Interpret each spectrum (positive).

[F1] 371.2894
81.070[9] C6H9+
84.081[9] C5H10N+
102.091[98] C5H12NO+
109.101[23] C8H13+
123.117[13] C9H15+
140.143[7] C9H18N+
141.128[5] C9H17O+
153.102[8] C8H13N2O+
158.153[5] C9H20NO+
186.149[4]
196.132[28] C11H18NO2+ (C9H21NO2 lost)
209.165[8] C12H21N2O+ (C8H18O3 lost)
214.143[11] C11H20NO3+ (C9H19NO lost)
227.175[7] C12H23N2O2+ (C8H16O2 lost)
335.268[100] C20H35N2O2+ (2 H2O lost)
336.271[14]
353.279[33] C20H37N2O3+ (H2O lost)
354.280[4]
ID: Composition C20H39N2O4+; not identified further. Class: Carboxylic acids and derivatives. RT 8.4 min.

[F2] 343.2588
60.044[10] C2H6NO+
81.069[10] C6H9+
98.097[4]
99.079[5] C6H11O+
116.106[100] C6H14NO+
117.109[4]
123.117[3]
130.123[15] C7H16NO+
144.137[4] C8H18NO+ (C10H17NO3 lost)
185.128[3]
203.144[3]
228.159[4]
325.249[6] C18H33N2O3+ (H2O lost)
ID: Ion formula probably C18H35N2O4+. RT 8.4 min.

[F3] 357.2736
102.091[2]
109.101[11] C8H13+
126.128[2]
127.111[2]
144.138[100] C8H18NO+
145.141[10]
186.148[5] C10H20NO2+ (C9H17NO2 lost)
213.159[7] C11H21N2O2+ (C8H16O2 lost)
214.143[11] C11H20NO3+ (C8H17NO lost)
231.169[9] C11H23N2O3+ (C8H14O lost)
339.263[15] C19H35N2O3+ (H2O lost)
340.266[3]
ID: Composition C19H37N2O4+; not identified further. Class: Carboxylic acids and derivatives. RT 8.6 min.

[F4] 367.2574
60.044[10] C2H6NO+
67.054[4] C5H7+
95.086[9] C7H11+
98.060[100] C5H8NO+
109.101[21] C8H13+
114.091[18] C6H12NO+
122.074[4]
137.096[35] C9H13O+
144.138[19] C8H18NO+
153.127[10] C10H17O+
154.122[88] C9H16NO+
155.125[4]
170.154[8] C10H20NO+ (C10H15NO3 lost)
186.148[9] C10H20NO2+ (C10H15NO2 lost)
196.131[13] C11H18NO2+ (C9H17NO2 lost)
214.142[15] C11H20NO3+ (C9H15NO lost)
223.143[8] C12H19N2O2+ (C8H16O2 lost)
349.248[9] C20H33N2O3+ (H2O lost)
ID: Composition C20H35N2O4+; not identified further. Class: Carboxylic acids and derivatives. RT 8.6 min.

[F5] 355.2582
72.044[7] C3H6NO+
81.070[9] C6H9+
86.060[100] C4H8NO+
97.101[6] C7H13+
109.101[27] C8H13+
111.080[20] C7H11O+
123.117[8] C9H15+
125.096[57] C8H13O+
128.107[26] C7H14NO+
142.122[66] C8H16NO+
186.148[13] C10H20NO2+ (C9H15NO2 lost)
196.133[25] C11H18NO2+ (C8H17NO2 lost)
197.130[10]
210.149[11] C12H20NO2+ (C7H15NO2 lost)
211.144[27] C11H19N2O2+ (C8H16O2 lost)
214.144[19] C11H20NO3+ (C8H15NO lost)
229.155[6] C11H21N2O3+ (C8H14O lost)
337.247[30] C19H33N2O3+ (H2O lost)
ID: Ion formula probably C19H35N2O4+. RT 8.4 min.

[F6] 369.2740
60.044[3]
72.081[3]
81.070[3]
98.060[3]
100.075[100] C5H10NO+
101.078[3]
109.101[15] C8H13+
111.116[8] C8H15+
139.111[45] C9H15O+
140.114[3]
156.138[51] C9H18NO+
157.142[3]
186.148[6] C10H20NO2+ (C10H17NO2 lost)
196.132[20] C11H18NO2+ (C9H19NO2 lost)
214.143[11] C11H20NO3+ (C9H17NO lost)
225.159[14] C12H21N2O2+ (C8H16O2 lost)
243.169[3]
351.263[13] C20H35N2O3+ (H2O lost)
ID: Composition C20H37N2O4+; not identified further. RT 8.7 min.

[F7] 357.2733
60.045[7] C2H6NO+
81.070[4]
95.085[13] C7H11+
123.117[4] C9H15+
130.123[18] C7H16NO+
144.139[3]
158.154[100] C9H20NO+ (C10H17NO3 lost)
159.156[4]
172.132[4]
200.128[6] C10H18NO3+ (C9H19NO lost)
245.183[2]
339.264[5] C19H35N2O3+ (H2O lost)
ID: Ion formula probably C19H37N2O4+. RT 8.5 min.

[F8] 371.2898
81.070[7] C6H9+
84.081[9] C5H10N+
102.091[89] C5H12NO+
109.101[27] C8H13+
123.116[18] C9H15+
140.143[7] C9H18N+
141.127[6] C9H17O+
153.102[10] C8H13N2O+
158.154[7] C9H20NO+
186.149[4] C10H20NO2+ (C10H19NO2 lost)
196.133[31] C11H18NO2+ (C9H21NO2 lost)
209.164[12] C12H21N2O+ (C8H18O3 lost)
214.143[15] C11H20NO3+ (C9H19NO lost)
227.175[7] C12H23N2O2+ (C8H16O2 lost)
335.268[100] C20H35N2O2+ (2 H2O lost)
336.272[21]
353.279[47] C20H37N2O3+ (H2O lost)
354.283[8]
ID: Composition C20H39N2O4+; not identified further. Class: Carboxylic acids and derivatives. RT 8.4 min.

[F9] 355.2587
60.045[11] C2H6NO+
72.044[26] C3H6NO+
81.070[26] C6H9+
86.060[12] C4H8NO+
87.056[5] C3H7N2O+
111.080[65] C7H11O+
123.117[24] C9H15+
125.096[5] C8H13O+
128.107[100] C7H14NO+
129.110[5]
142.122[6] C8H16NO+
197.128[28] C10H17N2O2+ (C9H18O2 lost)
200.164[14] C11H22NO2+ (C8H13NO2 lost)
210.148[27] C12H20NO2+ (C7H15NO2 lost)
215.138[8] C10H19N2O3+ (C9H16O lost)
228.159[22] C12H22NO3+ (C7H13NO lost)
336.271[8]
337.248[23] C19H33N2O3+ (H2O lost)
ID: Ion formula probably C19H35N2O4+. RT 8.4 min.

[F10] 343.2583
60.045[7] C2H6NO+
67.054[3]
81.070[11] C6H9+
95.086[3]
98.098[4]
116.107[100] C6H14NO+
123.115[5]
130.123[48] C7H16NO+
185.129[3]
199.146[3]
203.138[3]
214.148[3]
228.161[3]
324.271[2]
325.247[10] C18H33N2O3+ (H2O lost)
ID: Ion formula probably C18H35N2O4+. RT 8.4 min.

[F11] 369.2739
72.081[4] C4H10N+
82.065[4] C5H8N+
100.075[100] C5H10NO+
109.101[26] C8H13+
111.117[12] C8H15+
121.101[4]
139.112[53] C9H15O+
140.115[4]
156.138[59] C9H18NO+
157.141[5]
186.148[9] C10H20NO2+ (C10H17NO2 lost)
196.133[30] C11H18NO2+ (C9H19NO2 lost)
213.159[4] C11H21N2O2+ (C9H16O2 lost)
214.143[20] C11H20NO3+ (C9H17NO lost)
225.159[24] C12H21N2O2+ (C8H16O2 lost)
243.170[5] C12H23N2O3+ (C8H14O lost)
351.263[28] C20H35N2O3+ (H2O lost)
352.267[5]
ID: Composition C20H37N2O4+; not identified further. RT 8.7 min.

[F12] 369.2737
82.065[12] C5H8N+
84.080[46] C5H10N+
93.069[22] C7H9+
100.075[96] C5H10NO+
109.101[44] C8H13+
121.101[65] C9H13+
138.128[64] C9H16N+
139.111[20] C9H15O+
156.138[24] C9H18NO+
186.149[11] C10H20NO2+ (C10H17NO2 lost)
196.133[58] C11H18NO2+ (C9H19NO2 lost)
207.150[13] C12H19N2O+ (C8H18O3 lost)
214.143[25] C11H20NO3+ (C9H17NO lost)
225.158[13] C12H21N2O2+ (C8H16O2 lost)
333.252[100] C20H33N2O2+ (2 H2O lost)
334.255[14]
335.265[8]
351.263[52] C20H35N2O3+ (H2O lost)
ID: Composition C20H37N2O4+; not identified further. RT 8.3 min.

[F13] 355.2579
60.045[23] C2H6NO+
72.044[38] C3H6NO+
81.070[34] C6H9+
86.060[81] C4H8NO+
97.100[11] C7H13+
111.080[54] C7H11O+
123.116[27] C9H15+
125.096[47] C8H13O+
128.107[100] C7H14NO+
142.122[48] C8H16NO+
156.138[16] C9H18NO+ (C10H17NO3 lost)
196.133[16] C11H18NO2+ (C8H17NO2 lost)
197.127[28] C10H17N2O2+ (C9H18O2 lost)
200.164[13] C11H22NO2+ (C8H13NO2 lost)
210.148[27] C12H20NO2+ (C7H15NO2 lost)
211.144[15] C11H19N2O2+ (C8H16O2 lost)
228.159[18] C12H22NO3+ (C7H13NO lost)
337.247[34] C19H33N2O3+ (H2O lost)
ID: Ion formula probably C19H35N2O4+. RT 8.4 min.

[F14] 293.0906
79.022[3]
177.057[4]
178.064[8] C13H8N+ (C4H5NO3 lost)
205.075[100] C14H9N2+ (C3H4O3 lost)
206.078[11]
233.069[9] C15H9N2O+ (C2H4O2 lost)
251.080[52] C15H11N2O2+ (C2H2O lost)
252.081[5]
279.075[40] C16H11N2O3+ (CH2 lost)
280.078[5]
293.089[5] C17H13N2O3+ precursor
ID: Ion C17H13N2O3+, likely [M+H]+ of C17H12N2O3; structure open. RT 8.5 min.
Possible structures for C17H12N2O3 [M+H]+ (probability): Phaitanthrin e, COC(=O)c1c2ccccc2n2c(=O)c3ccccc3[nH]c12 (0.08) | COC(=O)c1cc(O)c2nccc3c2c1Nc1ccccc1-3 (in silico) (0.07) | COC(=O)c1cccc2c1[nH]c1c(=O)c3ccccc3[nH]c12 (0.06) | methyl 1-(furan-3-yl)-9H-pyrido[3,4-b]indole-3-carboxylate, COC(=O)c1cc2c([nH]c3ccccc32)c(-c2ccoc2)n1 (0.04) | none of these (0.75)

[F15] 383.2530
60.044[8] C2H6NO+
86.060[14] C4H8NO+
95.049[7] C6H7O+
96.044[14] C5H6NO+
109.101[58] C8H13+
110.059[9] C6H8NO+
114.055[100] C5H8NO2+
124.112[25] C8H14N+
152.106[64] C9H14NO+
153.091[23] C9H13O2+
155.081[14] C7H11N2O2+
170.117[47] C9H16NO2+
183.076[15] C8H11N2O3+
196.133[30] C11H18NO2+ (C9H17NO3 lost)
214.143[18] C11H20NO3+ (C9H15NO2 lost)
239.138[24] C12H19N2O3+ (C8H16O2 lost)
365.242[50] C20H33N2O4+ (H2O lost)
366.246[9]
ID: Ion C20H35N2O5+, likely [M+H]+ of C20H34N2O5; structure open. Class: Carboxylic acids and derivatives. RT 8.5 min.
Possible structures (probability): C=C(C)CC(NC(=O)C(CO)NC(=O)CCCCC(C)C)C(=O)C1(C)CO1 as [M+H]+ (in silico) (0.09) | CC(C)CCCCC(=O)NC(CO)C(=O)NC(CC(C)C)C(=O)C1(CO)CO1 as [M+H-H2O]+ (0.03) | none of these (0.88)

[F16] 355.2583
60.044[7] C2H6NO+
81.069[7] C6H9+
86.060[100] C4H8NO+
97.101[6] C7H13+
109.101[25] C8H13+
111.080[14] C7H11O+
123.117[6] C9H15+
125.096[55] C8H13O+
128.107[18] C7H14NO+
142.122[71] C8H16NO+
186.148[13] C10H20NO2+ (C9H15NO2 lost)
196.133[24] C11H18NO2+ (C8H17NO2 lost)
197.129[9] C10H17N2O2+ (C9H18O2 lost)
210.148[7] C12H20NO2+ (C7H15NO2 lost)
211.144[25] C11H19N2O2+ (C8H16O2 lost)
214.143[18] C11H20NO3+ (C8H15NO lost)
229.154[8] C11H21N2O3+ (C8H14O lost)
337.247[25] C19H33N2O3+ (H2O lost)
ID: Ion formula probably C19H35N2O4+. RT 8.4 min.

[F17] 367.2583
60.045[3]
96.080[3]
98.060[100] C5H8NO+
99.064[4]
100.075[16] C5H10NO+
109.101[28] C8H13+
122.072[4]
137.095[37] C9H13O+
139.112[8] C9H15O+
154.122[81] C9H16NO+
155.126[5]
156.138[9] C9H18NO+
186.148[10] C10H20NO2+ (C10H15NO2 lost)
196.133[19] C11H18NO2+ (C9H17NO2 lost)
214.143[17] C11H20NO3+ (C9H15NO lost)
223.144[7] C12H19N2O2+ (C8H16O2 lost)
349.248[9] C20H33N2O3+ (H2O lost)
351.262[3]
ID: Composition C20H35N2O4+; not identified further. Class: Carboxylic acids and derivatives. RT 8.6 min.

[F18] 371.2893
60.044[6] C2H6NO+
81.070[8] C6H9+
84.081[19] C5H10N+
86.096[36] C5H12N+
88.076[6] C4H10NO+
102.090[21] C5H12NO+
109.100[24] C8H13+
123.116[8] C9H15+
140.143[93] C9H18N+
141.146[7]
144.138[29] C8H18NO+
145.142[11]
158.153[17] C9H20NO+
196.132[9] C11H18NO2+ (C9H21NO2 lost)
209.165[16] C12H21N2O+ (C8H18O3 lost)
335.267[100] C20H35N2O2+ (2 H2O lost)
336.272[7]
353.278[6] C20H37N2O3+ (H2O lost)
ID: Ion C20H39N2O4+, likely [M+H]+ of C20H38N2O4; structure open. Class: Carboxylic acids and derivatives. RT 8.6 min.

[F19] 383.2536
60.044[6] C2H6NO+
67.054[5] C5H7+
86.060[7] C4H8NO+
95.049[5] C6H7O+
96.044[15] C5H6NO+
109.101[63] C8H13+
114.054[100] C5H8NO2+
124.112[25] C8H14N+
152.107[60] C9H14NO+
153.091[18] C9H13O2+
155.081[11] C7H11N2O2+
170.117[40] C9H16NO2+
183.076[13] C8H11N2O3+
186.148[9] C10H20NO2+ (C10H15NO3 lost)
196.133[29] C11H18NO2+ (C9H17NO3 lost)
214.142[15] C11H20NO3+ (C9H15NO2 lost)
239.139[20] C12H19N2O3+ (C8H16O2 lost)
365.242[36] C20H33N2O4+ (H2O lost)
ID: Ion C20H35N2O5+, likely [M+H]+ of C20H34N2O5; structure open. Class: Carboxylic acids and derivatives. RT 8.5 min.
Possible structures (probability): C=C(C)CC(NC(=O)C(CO)NC(=O)CCCCC(C)C)C(=O)C1(C)CO1 as [M+H]+ (in silico) (0.09) | CC(C)CCCCC(=O)NC(CO)C(=O)NC(CC(C)C)C(=O)C1(CO)CO1 as [M+H-H2O]+ (0.03) | none of these (0.88)

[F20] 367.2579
60.044[4] C2H6NO+
96.081[2]
98.059[100] C5H8NO+
99.062[3]
100.075[6] C5H10NO+
109.101[25] C8H13+
122.073[4]
137.095[38] C9H13O+
139.111[3]
154.122[88] C9H16NO+
155.125[6]
156.137[3]
186.148[6] C10H20NO2+ (C10H15NO2 lost)
196.133[17] C11H18NO2+ (C9H17NO2 lost)
214.143[13] C11H20NO3+ (C9H15NO lost)
223.144[8] C12H19N2O2+ (C8H16O2 lost)
241.152[3]
349.246[10] C20H33N2O3+ (H2O lost)
ID: Composition C20H35N2O4+; not identified further. RT 8.6 min.

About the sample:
Source: Streptomyces coelicolor
Instrument: ESI-qQTOF Impact II
Run details: strain: M1146-epn/tmc; medium: A1 medium; extract: ethyl acetate crude extract; genotype: heterologous expression of epn/tmc cluster; method: positive mode LC-MS/MS
Project: Streptomyces sp. BRA-346 HeterologousExpression
Keywords: Marine Bacteria, Heterologous Expression, Epoxyketone peptides, Proteasome inhibitors, Metabolomics, NP3_MS_Workflow
